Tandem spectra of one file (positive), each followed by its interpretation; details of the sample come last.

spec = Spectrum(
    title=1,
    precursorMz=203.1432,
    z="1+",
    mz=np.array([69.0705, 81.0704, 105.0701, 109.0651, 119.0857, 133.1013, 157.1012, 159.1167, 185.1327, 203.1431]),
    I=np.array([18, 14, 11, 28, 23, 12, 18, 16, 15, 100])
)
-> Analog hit: Dihydrojasmonic Acid | CCCCCC1C(=O)CCC1CC(=O)O | [M+H-2H2O]+ | delta +26.0157 | +C2H2. That gives C14H19O+. Likely change: C2H2 more (two carbons and a double bond). The link is tentative. RT = 9.8 min.
Annotated peaks: 203.1431 C14H19O+ (precursor); 185.1327 C14H17+ (H2O lost); 159.1167 C12H15+ (C2H4O lost); 157.1012 C12H13+ (C2H6O lost); 133.1013 C10H13+ (C4H6O lost); 119.0857 C9H11+ (C5H8O lost); 109.0651 C7H9O+ (C7H10 lost); 105.0701 C8H9+ (C6H10O lost); 81.0704 C6H9+; 69.0705 C5H9+

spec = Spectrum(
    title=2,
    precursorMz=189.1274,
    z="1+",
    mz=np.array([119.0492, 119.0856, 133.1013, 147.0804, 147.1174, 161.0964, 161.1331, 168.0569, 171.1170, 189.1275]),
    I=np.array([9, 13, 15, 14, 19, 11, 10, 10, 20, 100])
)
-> The ion is C13H17O+. RT = 9.5 min.
Annotated peaks: 189.1275 C13H17O+ (precursor); 171.1170 C13H15+ (H2O lost); 161.1331 C12H17+ (CO lost); 161.0964 C11H13O+ (C2H4 lost); 147.1174 C11H15+ (C2H2O lost); 147.0804 C10H11O+ (C3H6 lost); 133.1013 C10H13+ (C3H4O lost); 119.0856 C9H11+ (C4H6O lost); 119.0492 C8H7O+ (C5H10 lost)

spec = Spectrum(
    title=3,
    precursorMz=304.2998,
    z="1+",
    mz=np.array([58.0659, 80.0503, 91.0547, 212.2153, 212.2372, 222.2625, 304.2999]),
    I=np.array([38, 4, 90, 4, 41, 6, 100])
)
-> [M]+ of C21H38N: Benzododecinium, CCCCCCCCCCCC[N+](C)(C)Cc1ccccc1, or an isomer much like it. Likely class: Benzene and substituted derivatives. RT = 9.3 min.
Annotated peaks: 304.2999 C21H38N+ (precursor); 212.2372 C14H30N+ (C7H8 lost); 91.0547 C7H7+; 80.0503 C5H6N+; 58.0659 C3H8N+
Chance of each structure for C21H38N [M]+: Benzododecinium, CCCCCCCCCCCC[N+](C)(C)Cc1ccccc1, p=97%; not listed, p=3%

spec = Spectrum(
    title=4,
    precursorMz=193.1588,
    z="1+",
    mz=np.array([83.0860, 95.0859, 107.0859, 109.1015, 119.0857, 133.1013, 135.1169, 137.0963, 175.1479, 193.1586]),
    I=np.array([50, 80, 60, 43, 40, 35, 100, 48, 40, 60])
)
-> C13H21O+; most likely C13H20O as [M+H]+. No structure assigned. RT = 9.8 min.
Annotated peaks: 193.1586 C13H21O+ (precursor); 175.1479 C13H19+ (H2O lost); 137.0963 C9H13O+ (C4H8 lost); 135.1169 C10H15+ (C3H6O lost); 133.1013 C10H13+ (C3H8O lost); 119.0857 C9H11+ (C4H10O lost); 109.1015 C8H13+ (C5H8O lost); 107.0859 C8H11+ (C5H10O lost); 95.0859 C7H11+ (C6H10O lost); 83.0860 C6H11+
Chance of each structure for C13H20O [M+H]+: beta-ionone, CC(=O)C=CC1=C(C)CCCC1(C)C, p=29%; 2-methyl-3-(2,6,6-trimethylcyclohex-2-en-1-yl)prop-2-enal, CC(C=O)=CC1C(C)=CCCC1(C)C, p=4%; 3a,6-dimethyl-6a-propan-2-yl-3,4-dihydro-1H-pentalen-2-one, CC1=CCC2(C)CC(=O)CC12C(C)C, p=4%; CC(C)=C1CCC2(C)CC(=O)CC12C, p=3%; not listed, p=60%

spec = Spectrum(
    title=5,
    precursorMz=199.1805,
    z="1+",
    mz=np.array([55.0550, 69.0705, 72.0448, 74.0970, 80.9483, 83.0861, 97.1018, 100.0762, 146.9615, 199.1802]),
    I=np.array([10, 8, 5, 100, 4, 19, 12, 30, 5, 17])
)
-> C11H23N2O+; most likely C11H22N2O as [M+H]+. No structure assigned. Likely class: Organic carbonic acids and derivatives. RT = 9.6 min.
Annotated peaks: 199.1802 C11H23N2O+ (precursor); 100.0762 C5H10NO+ (C6H13N lost); 97.1018 C7H13+; 83.0861 C6H11+; 74.0970 C4H12N+; 72.0448 C3H6NO+; 69.0705 C5H9+; 55.0550 C4H7+
Chance of each structure for C11H22N2O [M+H]+: 3-cyclohexyl-1,1-diethylurea, CCN(CC)C(=O)NC1CCCCC1, p=20%; not listed, p=80%

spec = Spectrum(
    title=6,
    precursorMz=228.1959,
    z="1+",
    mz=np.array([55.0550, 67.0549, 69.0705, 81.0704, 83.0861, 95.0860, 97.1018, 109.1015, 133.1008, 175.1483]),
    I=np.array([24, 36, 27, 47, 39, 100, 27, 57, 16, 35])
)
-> The ion is C13H26NO2+. RT = 7.7 min.
Annotated peaks: 175.1483 C13H19+ (2 H2O + NH3 lost); 133.1008 C10H13+ (C3H13NO2 lost); 109.1015 C8H13+; 97.1018 C7H13+; 95.0860 C7H11+; 83.0861 C6H11+; 81.0704 C6H9+; 69.0705 C5H9+; 67.0549 C5H7+; 55.0550 C4H7+

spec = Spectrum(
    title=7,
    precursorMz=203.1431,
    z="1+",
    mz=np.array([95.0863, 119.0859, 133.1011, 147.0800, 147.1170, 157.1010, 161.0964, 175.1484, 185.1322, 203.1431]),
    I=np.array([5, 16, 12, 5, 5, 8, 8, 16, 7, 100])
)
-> The ion is C14H19O+. RT = 9.4 min.
Annotated peaks: 203.1431 C14H19O+ (precursor); 185.1322 C14H17+ (H2O lost); 175.1484 C13H19+ (CO lost); 161.0964 C11H13O+ (C3H6 lost); 157.1010 C12H13+ (C2H6O lost); 147.1170 C11H15+ (C3H4O lost); 147.0800 C10H11O+ (C4H8 lost); 133.1011 C10H13+ (C4H6O lost); 119.0859 C9H11+ (C5H8O lost); 95.0863 C7H11+

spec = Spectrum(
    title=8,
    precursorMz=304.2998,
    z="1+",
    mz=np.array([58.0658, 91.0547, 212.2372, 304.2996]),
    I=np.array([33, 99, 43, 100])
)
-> [M]+ of C21H38N: Benzododecinium, CCCCCCCCCCCC[N+](C)(C)Cc1ccccc1, or an isomer much like it. RT = 9.1 min.
Annotated peaks: 304.2996 C21H38N+ (precursor); 212.2372 C14H30N+ (C7H8 lost); 91.0547 C7H7+; 58.0658 C3H8N+
Chance of each structure for C21H38N [M]+: Benzododecinium, CCCCCCCCCCCC[N+](C)(C)Cc1ccccc1, p=97%; not listed, p=3%

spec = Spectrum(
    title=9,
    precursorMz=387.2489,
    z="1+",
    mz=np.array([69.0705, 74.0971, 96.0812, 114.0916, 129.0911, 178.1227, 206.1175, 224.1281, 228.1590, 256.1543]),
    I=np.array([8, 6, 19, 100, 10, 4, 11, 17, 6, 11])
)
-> C19H35N2O6+; most likely C19H34N2O6 as [M+H]+. No structure assigned. RT = 4.8 min.
Annotated peaks: 256.1543 C13H22NO4+; 228.1590 C12H22NO3+; 224.1281 C12H18NO3+; 206.1175 C12H16NO2+; 178.1227 C11H16NO+; 129.0911 C7H13O2+; 114.0916 C6H12NO+; 96.0812 C6H10N+; 74.0971 C4H12N+; 69.0705 C5H9+

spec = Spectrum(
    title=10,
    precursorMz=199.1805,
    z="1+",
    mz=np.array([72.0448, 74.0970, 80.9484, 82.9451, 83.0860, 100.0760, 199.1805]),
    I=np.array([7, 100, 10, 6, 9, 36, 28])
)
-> C11H23N2O+; most likely C11H22N2O as [M+H]+. No structure assigned. RT = 10.1 min.
Annotated peaks: 199.1805 C11H23N2O+ (precursor); 100.0760 C5H10NO+ (C6H13N lost); 83.0860 C6H11+; 74.0970 C4H12N+; 72.0448 C3H6NO+
Chance of each structure for C11H22N2O [M+H]+: 3-cyclohexyl-1,1-diethylurea, CCN(CC)C(=O)NC1CCCCC1, p=20%; not listed, p=80%

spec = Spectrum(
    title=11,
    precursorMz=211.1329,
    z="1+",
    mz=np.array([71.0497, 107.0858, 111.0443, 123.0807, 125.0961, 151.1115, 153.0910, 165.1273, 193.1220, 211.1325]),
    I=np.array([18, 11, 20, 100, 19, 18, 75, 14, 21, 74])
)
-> The ion is C12H19O3+. RT = 6.4 min.
Annotated peaks: 211.1325 C12H19O3+ (precursor); 193.1220 C12H17O2+ (H2O lost); 165.1273 C11H17O+ (CH2O2 lost); 153.0910 C9H13O2+ (C3H6O lost); 151.1115 C10H15O+ (C2H4O2 lost); 125.0961 C8H13O+ (C4H6O2 lost); 123.0807 C8H11O+ (C4H8O2 lost); 111.0443 C6H7O2+; 107.0858 C8H11+; 71.0497 C4H7O+

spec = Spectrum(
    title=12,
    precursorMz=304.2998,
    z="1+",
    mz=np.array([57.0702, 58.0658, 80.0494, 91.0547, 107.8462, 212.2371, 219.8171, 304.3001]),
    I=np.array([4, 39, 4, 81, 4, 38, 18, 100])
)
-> [M]+ of C21H38N: Benzododecinium, CCCCCCCCCCCC[N+](C)(C)Cc1ccccc1, or an isomer much like it. Likely class: Benzene and substituted derivatives. RT = 9.5 min.
Annotated peaks: 304.3001 C21H38N+ (precursor); 212.2371 C14H30N+ (C7H8 lost); 91.0547 C7H7+; 80.0494 C5H6N+; 58.0658 C3H8N+; 57.0702 C4H9+
Chance of each structure for C21H38N [M]+: Benzododecinium, CCCCCCCCCCCC[N+](C)(C)Cc1ccccc1, p=96%; not listed, p=4%

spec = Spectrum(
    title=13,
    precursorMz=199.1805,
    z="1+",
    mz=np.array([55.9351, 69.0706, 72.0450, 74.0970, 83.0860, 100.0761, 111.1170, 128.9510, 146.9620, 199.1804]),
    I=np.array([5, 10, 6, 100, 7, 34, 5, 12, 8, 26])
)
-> C11H23N2O+; most likely C11H22N2O as [M+H]+. No structure assigned. Likely class: Organic carbonic acids and derivatives. RT = 9.2 min.
Annotated peaks: 199.1804 C11H23N2O+ (precursor); 111.1170 C8H15+ (C3H8N2O lost); 100.0761 C5H10NO+ (C6H13N lost); 83.0860 C6H11+; 74.0970 C4H12N+; 72.0450 C3H6NO+; 69.0706 C5H9+
Chance of each structure for C11H22N2O [M+H]+: 3-cyclohexyl-1,1-diethylurea, CCN(CC)C(=O)NC1CCCCC1, p=20%; not listed, p=80%

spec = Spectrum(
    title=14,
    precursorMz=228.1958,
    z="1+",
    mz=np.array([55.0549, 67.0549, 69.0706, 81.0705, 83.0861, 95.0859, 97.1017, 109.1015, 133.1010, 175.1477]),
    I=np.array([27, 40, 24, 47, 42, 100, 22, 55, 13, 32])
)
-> The ion is C13H26NO2+. RT = 7.4 min.
Annotated peaks: 175.1477 C13H19+ (2 H2O + NH3 lost); 133.1010 C10H13+ (C3H13NO2 lost); 109.1015 C8H13+; 97.1017 C7H13+; 95.0859 C7H11+; 83.0861 C6H11+; 81.0705 C6H9+; 69.0706 C5H9+; 67.0549 C5H7+; 55.0549 C4H7+

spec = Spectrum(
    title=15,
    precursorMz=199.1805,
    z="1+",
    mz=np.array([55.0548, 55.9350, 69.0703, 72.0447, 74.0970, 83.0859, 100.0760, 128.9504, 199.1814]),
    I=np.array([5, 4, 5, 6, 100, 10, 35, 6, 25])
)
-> C11H23N2O+; most likely C11H22N2O as [M+H]+. No structure assigned. RT = 9.5 min.
Annotated peaks: 199.1814 C11H23N2O+ (precursor); 100.0760 C5H10NO+ (C6H13N lost); 83.0859 C6H11+; 74.0970 C4H12N+; 72.0447 C3H6NO+; 69.0703 C5H9+; 55.0548 C4H7+
Chance of each structure for C11H22N2O [M+H]+: 3-cyclohexyl-1,1-diethylurea, CCN(CC)C(=O)NC1CCCCC1, p=20%; not listed, p=80%

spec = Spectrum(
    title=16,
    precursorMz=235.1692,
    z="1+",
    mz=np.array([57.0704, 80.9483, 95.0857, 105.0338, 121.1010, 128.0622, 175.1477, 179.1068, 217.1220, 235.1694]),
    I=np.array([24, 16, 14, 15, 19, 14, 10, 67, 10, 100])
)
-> C15H23O2+; most likely C15H22O2 as [M+H]+. No structure assigned. RT = 9.8 min.
Annotated peaks: 235.1694 C15H23O2+ (precursor); 179.1068 C11H15O2+ (C4H8 lost); 175.1477 C13H19+ (C2H4O2 lost); 128.0622 C10H8+•; 121.1010 C9H13+; 105.0338 C7H5O+; 95.0857 C7H11+; 57.0704 C4H9+
Chance of each structure for C15H22O2 [M+H]+: 3,5-Ditert-butyl-4-hydroxybenzaldehyde, CC(C)(C)c1cc(C=O)cc(C(C)(C)C)c1O, p=13%; 3,5-Di-tert-butylbenzoic acid, CC(C)(C)c1cc(C(=O)O)cc(C(C)(C)C)c1, p=4%; 3,5-Di-tert-butylsalicylaldehyde, CC(C)(C)c1cc(C=O)c(O)c(C(C)(C)C)c1, p=4%; not listed, p=79%

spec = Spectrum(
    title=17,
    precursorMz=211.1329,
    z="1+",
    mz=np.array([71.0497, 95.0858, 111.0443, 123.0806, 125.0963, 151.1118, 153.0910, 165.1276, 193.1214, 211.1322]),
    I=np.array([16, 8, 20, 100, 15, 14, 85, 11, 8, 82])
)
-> The ion is C12H19O3+. RT = 6.1 min.
Annotated peaks: 211.1322 C12H19O3+ (precursor); 165.1276 C11H17O+ (CH2O2 lost); 153.0910 C9H13O2+ (C3H6O lost); 151.1118 C10H15O+ (C2H4O2 lost); 125.0963 C8H13O+ (C4H6O2 lost); 123.0806 C8H11O+ (C4H8O2 lost); 111.0443 C6H7O2+; 95.0858 C7H11+; 71.0497 C4H7O+

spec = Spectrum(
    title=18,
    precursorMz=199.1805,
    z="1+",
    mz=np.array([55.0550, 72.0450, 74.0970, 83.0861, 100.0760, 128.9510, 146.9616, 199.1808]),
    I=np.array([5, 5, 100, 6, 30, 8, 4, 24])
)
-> C11H23N2O+; most likely C11H22N2O as [M+H]+. No structure assigned. RT = 9.4 min.
Annotated peaks: 199.1808 C11H23N2O+ (precursor); 100.0760 C5H10NO+ (C6H13N lost); 83.0861 C6H11+; 74.0970 C4H12N+; 72.0450 C3H6NO+; 55.0550 C4H7+
Chance of each structure for C11H22N2O [M+H]+: 3-cyclohexyl-1,1-diethylurea, CCN(CC)C(=O)NC1CCCCC1, p=20%; not listed, p=80%

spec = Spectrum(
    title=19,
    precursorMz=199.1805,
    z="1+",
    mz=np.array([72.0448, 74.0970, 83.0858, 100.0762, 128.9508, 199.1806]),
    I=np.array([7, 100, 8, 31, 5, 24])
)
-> C11H23N2O+; most likely C11H22N2O as [M+H]+. No structure assigned. RT = 9.6 min.
Annotated peaks: 199.1806 C11H23N2O+ (precursor); 100.0762 C5H10NO+ (C6H13N lost); 83.0858 C6H11+; 74.0970 C4H12N+; 72.0448 C3H6NO+
Chance of each structure for C11H22N2O [M+H]+: 3-cyclohexyl-1,1-diethylurea, CCN(CC)C(=O)NC1CCCCC1, p=20%; not listed, p=80%

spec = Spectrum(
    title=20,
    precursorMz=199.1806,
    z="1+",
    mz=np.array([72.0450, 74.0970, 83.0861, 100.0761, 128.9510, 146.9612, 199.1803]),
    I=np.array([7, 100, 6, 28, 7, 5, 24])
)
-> C11H23N2O+; most likely C11H22N2O as [M+H]+. No structure assigned. Likely class: Organic carbonic acids and derivatives. RT = 6.7 min.
Annotated peaks: 199.1803 C11H23N2O+ (precursor); 100.0761 C5H10NO+ (C6H13N lost); 83.0861 C6H11+; 74.0970 C4H12N+; 72.0450 C3H6NO+
Chance of each structure for C11H22N2O [M+H]+: 3-cyclohexyl-1,1-diethylurea, CCN(CC)C(=O)NC1CCCCC1, p=20%; not listed, p=80%

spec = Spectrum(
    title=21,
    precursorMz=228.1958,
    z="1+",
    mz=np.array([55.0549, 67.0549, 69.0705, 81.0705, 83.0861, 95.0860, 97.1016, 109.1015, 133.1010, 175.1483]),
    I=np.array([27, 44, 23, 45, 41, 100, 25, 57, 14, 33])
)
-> The ion is C13H26NO2+. RT = 7.5 min.
Annotated peaks: 175.1483 C13H19+ (2 H2O + NH3 lost); 133.1010 C10H13+ (C3H13NO2 lost); 109.1015 C8H13+; 97.1016 C7H13+; 95.0860 C7H11+; 83.0861 C6H11+; 81.0705 C6H9+; 69.0705 C5H9+; 67.0549 C5H7+; 55.0549 C4H7+

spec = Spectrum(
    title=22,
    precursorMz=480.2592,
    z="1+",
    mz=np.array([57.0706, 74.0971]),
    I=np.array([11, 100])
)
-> The ion is C25H38NO8+. RT = 5.1 min.
Annotated peaks: 74.0971 C4H12N+; 57.0706 C4H9+

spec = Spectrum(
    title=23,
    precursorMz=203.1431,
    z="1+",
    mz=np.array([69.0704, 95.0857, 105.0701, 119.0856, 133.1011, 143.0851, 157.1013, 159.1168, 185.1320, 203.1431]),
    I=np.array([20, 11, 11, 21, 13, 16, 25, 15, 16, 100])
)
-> The ion is C14H19O+. RT = 9.9 min.
Annotated peaks: 203.1431 C14H19O+ (precursor); 185.1320 C14H17+ (H2O lost); 159.1168 C12H15+ (C2H4O lost); 157.1013 C12H13+ (C2H6O lost); 143.0851 C11H11+ (C3H8O lost); 133.1011 C10H13+ (C4H6O lost); 119.0856 C9H11+ (C5H8O lost); 105.0701 C8H9+ (C6H10O lost); 95.0857 C7H11+; 69.0704 C5H9+

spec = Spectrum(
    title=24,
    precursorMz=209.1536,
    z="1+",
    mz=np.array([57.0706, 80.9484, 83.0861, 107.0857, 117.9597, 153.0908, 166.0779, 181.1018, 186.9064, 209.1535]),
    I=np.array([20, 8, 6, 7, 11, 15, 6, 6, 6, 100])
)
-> The ion is C13H21O2+. RT = 9.0 min.
Annotated peaks: 209.1535 C13H21O2+ (precursor); 153.0908 C9H13O2+ (C4H8 lost); 107.0857 C8H11+; 83.0861 C6H11+; 57.0706 C4H9+

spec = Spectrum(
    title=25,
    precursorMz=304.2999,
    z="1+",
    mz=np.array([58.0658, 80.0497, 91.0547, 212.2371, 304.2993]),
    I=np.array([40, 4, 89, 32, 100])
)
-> [M]+ of C21H38N: Benzododecinium, CCCCCCCCCCCC[N+](C)(C)Cc1ccccc1, or an isomer much like it. RT = 9.4 min.
Annotated peaks: 304.2993 C21H38N+ (precursor); 212.2371 C14H30N+ (C7H8 lost); 91.0547 C7H7+; 80.0497 C5H6N+; 58.0658 C3H8N+
Chance of each structure for C21H38N [M]+: Benzododecinium, CCCCCCCCCCCC[N+](C)(C)Cc1ccccc1, p=97%; not listed, p=3%

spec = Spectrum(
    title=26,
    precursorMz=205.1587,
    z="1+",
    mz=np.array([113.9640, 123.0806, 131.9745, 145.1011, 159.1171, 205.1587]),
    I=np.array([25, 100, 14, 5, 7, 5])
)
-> The ion is C14H21O+. RT = 9.0 min.
Annotated peaks: 205.1587 C14H21O+ (precursor); 159.1171 C12H15+ (C2H6O lost); 145.1011 C11H13+ (C3H8O lost); 123.0806 C8H11O+ (C6H10 lost)

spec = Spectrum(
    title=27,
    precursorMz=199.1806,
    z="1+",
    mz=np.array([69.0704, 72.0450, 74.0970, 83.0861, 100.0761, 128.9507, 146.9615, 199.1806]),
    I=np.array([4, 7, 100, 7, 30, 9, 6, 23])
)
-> C11H23N2O+; most likely C11H22N2O as [M+H]+. No structure assigned. Likely class: Organic carbonic acids and derivatives. RT = 9.3 min.
Annotated peaks: 199.1806 C11H23N2O+ (precursor); 100.0761 C5H10NO+ (C6H13N lost); 83.0861 C6H11+; 74.0970 C4H12N+; 72.0450 C3H6NO+; 69.0704 C5H9+
Chance of each structure for C11H22N2O [M+H]+: 3-cyclohexyl-1,1-diethylurea, CCN(CC)C(=O)NC1CCCCC1, p=45%; not listed, p=55%

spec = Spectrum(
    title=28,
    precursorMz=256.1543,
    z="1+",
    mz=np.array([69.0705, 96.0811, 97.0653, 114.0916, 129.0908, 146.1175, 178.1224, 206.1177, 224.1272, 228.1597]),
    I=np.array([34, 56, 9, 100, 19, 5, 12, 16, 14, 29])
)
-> The ion is C13H22NO4+. RT = 5.4 min.
Annotated peaks: 228.1597 C12H22NO3+ (CO lost); 206.1177 C12H16NO2+ (CH6O2 lost); 178.1224 C11H16NO+ (C2H6O3 lost); 146.1175 C7H16NO2+; 129.0908 C7H13O2+; 114.0916 C6H12NO+; 97.0653 C6H9O+; 96.0811 C6H10N+; 69.0705 C5H9+

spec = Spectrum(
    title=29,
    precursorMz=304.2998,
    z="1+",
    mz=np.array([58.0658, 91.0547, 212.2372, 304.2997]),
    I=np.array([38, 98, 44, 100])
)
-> [M]+ of C21H38N: Benzododecinium, CCCCCCCCCCCC[N+](C)(C)Cc1ccccc1, or an isomer much like it. RT = 8.8 min.
Annotated peaks: 304.2997 C21H38N+ (precursor); 212.2372 C14H30N+ (C7H8 lost); 91.0547 C7H7+; 58.0658 C3H8N+
Chance of each structure for C21H38N [M]+: Benzododecinium, CCCCCCCCCCCC[N+](C)(C)Cc1ccccc1, p=97%; not listed, p=3%

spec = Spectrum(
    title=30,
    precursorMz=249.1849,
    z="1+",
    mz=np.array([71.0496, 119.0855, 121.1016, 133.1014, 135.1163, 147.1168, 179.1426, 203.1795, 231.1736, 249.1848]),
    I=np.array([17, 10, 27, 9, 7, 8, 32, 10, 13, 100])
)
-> C16H25O2+; most likely C16H24O2 as [M+H]+. No structure assigned. RT = 9.6 min.
Annotated peaks: 249.1848 C16H25O2+ (precursor); 203.1795 C15H23+ (CH2O2 lost); 179.1426 C12H19O+ (C4H6O lost); 147.1168 C11H15+; 135.1163 C10H15+; 133.1014 C10H13+; 121.1016 C9H13+; 119.0855 C9H11+; 71.0496 C4H7O+

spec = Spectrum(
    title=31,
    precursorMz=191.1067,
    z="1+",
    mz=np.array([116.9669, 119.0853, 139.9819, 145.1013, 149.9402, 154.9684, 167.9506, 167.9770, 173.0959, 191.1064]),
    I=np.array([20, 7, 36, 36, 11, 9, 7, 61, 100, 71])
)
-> The ion is C12H15O2+. RT = 8.6 min.
Annotated peaks: 191.1064 C12H15O2+ (precursor); 173.0959 C12H13O+ (H2O lost); 145.1013 C11H13+ (CH2O2 lost); 119.0853 C9H11+ (C3H4O2 lost)
Chance of each structure for C12H14O2 [M+H]+: Ligustilide, CCCC=C1OC(=O)C2=C1CCC=C2, p=14%; not listed, p=86%

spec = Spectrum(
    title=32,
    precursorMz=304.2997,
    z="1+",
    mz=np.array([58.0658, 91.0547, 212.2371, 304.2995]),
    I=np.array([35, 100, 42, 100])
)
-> [M]+ of C21H38N: Benzododecinium, CCCCCCCCCCCC[N+](C)(C)Cc1ccccc1, or an isomer much like it. Likely class: Benzene and substituted derivatives. RT = 9.1 min.
Annotated peaks: 304.2995 C21H38N+ (precursor); 212.2371 C14H30N+ (C7H8 lost); 91.0547 C7H7+; 58.0658 C3H8N+
Chance of each structure for C21H38N [M]+: Benzododecinium, CCCCCCCCCCCC[N+](C)(C)Cc1ccccc1, p=97%; not listed, p=3%

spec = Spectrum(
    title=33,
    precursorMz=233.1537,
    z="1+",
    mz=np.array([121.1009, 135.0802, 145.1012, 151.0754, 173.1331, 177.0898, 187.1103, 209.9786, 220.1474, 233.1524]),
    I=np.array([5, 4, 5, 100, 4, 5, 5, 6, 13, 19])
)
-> The ion is C15H21O2+. RT = 9.3 min.
Annotated peaks: 233.1524 C15H21O2+ (precursor); 173.1331 C13H17+ (C2H4O2 lost); 151.0754 C9H11O2+ (C6H10 lost); 145.1012 C11H13+ (C4H8O2 lost); 135.0802 C9H11O+ (C6H10O lost); 121.1009 C9H13+
Chance of each structure for C15H20O2 [M+H]+: Helenine, C=C1C(=O)OC2CC3(C)CCCC(C)C3=CC12, p=28%; not listed, p=72%

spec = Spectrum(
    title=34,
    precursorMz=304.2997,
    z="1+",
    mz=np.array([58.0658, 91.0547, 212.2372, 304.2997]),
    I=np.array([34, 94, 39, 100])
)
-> [M]+ of C21H38N: Benzododecinium, CCCCCCCCCCCC[N+](C)(C)Cc1ccccc1, or an isomer much like it. Likely class: Benzene and substituted derivatives. RT = 9.0 min.
Annotated peaks: 304.2997 C21H38N+ (precursor); 212.2372 C14H30N+ (C7H8 lost); 91.0547 C7H7+; 58.0658 C3H8N+
Chance of each structure for C21H38N [M]+: Benzododecinium, CCCCCCCCCCCC[N+](C)(C)Cc1ccccc1, p=97%; not listed, p=3%

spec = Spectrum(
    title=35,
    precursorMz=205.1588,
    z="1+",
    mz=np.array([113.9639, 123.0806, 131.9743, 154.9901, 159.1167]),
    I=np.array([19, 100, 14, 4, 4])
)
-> The ion is C14H21O+. RT = 8.9 min.
Annotated peaks: 159.1167 C12H15+ (C2H6O lost); 123.0806 C8H11O+ (C6H10 lost)

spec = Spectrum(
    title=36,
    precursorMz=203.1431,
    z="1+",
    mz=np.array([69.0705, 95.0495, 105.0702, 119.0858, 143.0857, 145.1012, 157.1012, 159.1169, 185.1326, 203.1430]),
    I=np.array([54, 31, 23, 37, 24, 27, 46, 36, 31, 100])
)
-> The ion is C14H19O+. RT = 9.6 min.
Annotated peaks: 203.1430 C14H19O+ (precursor); 185.1326 C14H17+ (H2O lost); 159.1169 C12H15+ (C2H4O lost); 157.1012 C12H13+ (C2H6O lost); 145.1012 C11H13+ (C3H6O lost); 143.0857 C11H11+ (C3H8O lost); 119.0858 C9H11+ (C5H8O lost); 105.0702 C8H9+ (C6H10O lost); 95.0495 C6H7O+; 69.0705 C5H9+

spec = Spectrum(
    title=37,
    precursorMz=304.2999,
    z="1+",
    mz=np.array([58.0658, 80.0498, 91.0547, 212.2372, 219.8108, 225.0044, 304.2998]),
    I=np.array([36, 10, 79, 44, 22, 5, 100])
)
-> [M]+ of C21H38N: Benzododecinium, CCCCCCCCCCCC[N+](C)(C)Cc1ccccc1, or an isomer much like it. RT = 9.6 min.
Annotated peaks: 304.2998 C21H38N+ (precursor); 212.2372 C14H30N+ (C7H8 lost); 91.0547 C7H7+; 80.0498 C5H6N+; 58.0658 C3H8N+
Chance of each structure for C21H38N [M]+: Benzododecinium, CCCCCCCCCCCC[N+](C)(C)Cc1ccccc1, p=95%; not listed, p=5%

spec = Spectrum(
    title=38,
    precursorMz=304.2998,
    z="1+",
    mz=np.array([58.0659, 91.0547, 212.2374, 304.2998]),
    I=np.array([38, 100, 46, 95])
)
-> [M]+ of C21H38N: Benzododecinium, CCCCCCCCCCCC[N+](C)(C)Cc1ccccc1, or an isomer much like it. RT = 9.2 min.
Annotated peaks: 304.2998 C21H38N+ (precursor); 212.2374 C14H30N+ (C7H8 lost); 91.0547 C7H7+; 58.0659 C3H8N+
Chance of each structure for C21H38N [M]+: Benzododecinium, CCCCCCCCCCCC[N+](C)(C)Cc1ccccc1, p=97%; not listed, p=3%

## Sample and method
Source given for the study: environmental samples
Instrument: Q Exactive
Preparation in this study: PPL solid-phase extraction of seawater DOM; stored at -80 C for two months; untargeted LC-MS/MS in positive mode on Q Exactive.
Setting: shipboard incubation experiment
Method: LC-MS/MS positive mode, Q Exactive
Material: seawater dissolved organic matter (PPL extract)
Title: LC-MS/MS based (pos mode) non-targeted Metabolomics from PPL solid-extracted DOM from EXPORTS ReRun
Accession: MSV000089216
